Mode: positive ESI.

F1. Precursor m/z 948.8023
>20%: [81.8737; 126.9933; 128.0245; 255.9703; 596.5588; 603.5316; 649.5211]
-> triacylglycerol; TG 58:8; C61H102O6; [M+NH4]+.

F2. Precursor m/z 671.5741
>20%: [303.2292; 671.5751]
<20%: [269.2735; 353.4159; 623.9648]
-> Lipid CE 18:2 (C45H76O2, [M+Na]+); chains and positions are not fixed. Another ion of the same compound would help confirm this.

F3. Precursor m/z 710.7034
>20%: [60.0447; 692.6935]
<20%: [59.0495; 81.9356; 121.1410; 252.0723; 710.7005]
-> Lipid Cer 45:0;O3 (C45H91NO4, [M+H]+); chains and positions are not fixed.

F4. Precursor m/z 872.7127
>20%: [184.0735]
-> C50H99NO8P+; most likely C50H98NO8P as [M+H]+. No structure assigned. Class: Glycerophospholipids.

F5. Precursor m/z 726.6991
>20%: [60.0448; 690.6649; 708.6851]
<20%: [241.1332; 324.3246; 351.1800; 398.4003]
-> Lipid Cer 45:0;O4 (C45H91NO5, [M+H]+); chains and positions are not fixed.

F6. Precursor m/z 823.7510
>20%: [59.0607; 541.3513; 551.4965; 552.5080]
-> Ion formula C50H99N2O6+; adduct and structure open. Another ion of the same compound would help confirm this.

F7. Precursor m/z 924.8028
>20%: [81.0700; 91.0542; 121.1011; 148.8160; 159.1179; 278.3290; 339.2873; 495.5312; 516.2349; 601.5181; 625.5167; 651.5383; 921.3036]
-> Lipid: TG 56:6 (C59H102O6, [M+NH4]+).

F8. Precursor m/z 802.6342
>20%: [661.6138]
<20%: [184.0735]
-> Ion formula C45H89NO8P+; adduct and structure open.

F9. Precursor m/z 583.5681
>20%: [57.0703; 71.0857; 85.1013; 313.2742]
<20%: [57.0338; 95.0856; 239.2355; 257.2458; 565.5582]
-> Ion formula C37H75O4+; adduct and structure open. Class: Glycerolipids.

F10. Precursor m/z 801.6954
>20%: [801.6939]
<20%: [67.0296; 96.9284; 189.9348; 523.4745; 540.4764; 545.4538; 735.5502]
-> Tentative composition C49H94NaO6+.

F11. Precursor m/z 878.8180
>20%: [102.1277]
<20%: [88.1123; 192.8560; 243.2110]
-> Ion formula C55H108NO6+; adduct and structure open.

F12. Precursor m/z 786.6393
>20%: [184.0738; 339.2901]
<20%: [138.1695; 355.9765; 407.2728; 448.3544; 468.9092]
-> Ion formula C45H89NO7P+; adduct and structure open. Class: Glycerophospholipids.

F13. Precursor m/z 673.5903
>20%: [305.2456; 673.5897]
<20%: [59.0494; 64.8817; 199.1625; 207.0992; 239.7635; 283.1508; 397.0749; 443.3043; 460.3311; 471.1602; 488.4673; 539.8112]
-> Lipid CE 18:1 (C45H78O2, [M+Na]+); chains and positions are not fixed. Another ion of the same compound would help confirm this.

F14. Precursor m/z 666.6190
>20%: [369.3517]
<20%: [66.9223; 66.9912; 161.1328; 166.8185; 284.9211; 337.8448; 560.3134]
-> Fragments are those of a cholesteryl ester. Mass fits CE 18:2, C45H76O2, as [M+NH4]+. The chain is known only by its carbons and double bonds.

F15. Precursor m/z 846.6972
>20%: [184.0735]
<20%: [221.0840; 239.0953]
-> Lipid: PC 40:0 (C48H96NO8P, [M+H]+). Only the total of carbons and double bonds is known.

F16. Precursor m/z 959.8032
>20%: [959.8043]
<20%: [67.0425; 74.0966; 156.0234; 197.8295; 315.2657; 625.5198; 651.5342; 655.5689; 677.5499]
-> Tentative composition C61H108NaO6+.

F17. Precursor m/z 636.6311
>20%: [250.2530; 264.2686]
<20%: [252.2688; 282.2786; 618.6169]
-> Peaks explained: 618.6169 C41H80NO2+, 282.2786 C18H36NO+, 264.2686 C18H34N+, 252.2688 C17H34N+, 250.2530 C17H32N+. Lipid: Cer 41:1;O2 (C41H81NO3, [M+H]+).

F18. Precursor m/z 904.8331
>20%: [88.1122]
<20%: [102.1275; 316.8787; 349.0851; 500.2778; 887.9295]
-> Ion formula C57H110NO6+; adduct and structure open.

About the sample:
Species: Homo sapiens
MS platform: Thermo Q Exactive Orbitrap
Study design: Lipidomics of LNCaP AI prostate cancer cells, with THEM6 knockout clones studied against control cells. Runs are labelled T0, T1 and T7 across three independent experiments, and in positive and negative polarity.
Run details: extract: butanol-methanol (1:1); strain: LNCaP AI; method: positive polarity, reversed-phase C18; material: LNCaP AI cells; chromatography: Reversed phase; Acquity CSH C18 (100 x 2.1mm, 1.7um)
Data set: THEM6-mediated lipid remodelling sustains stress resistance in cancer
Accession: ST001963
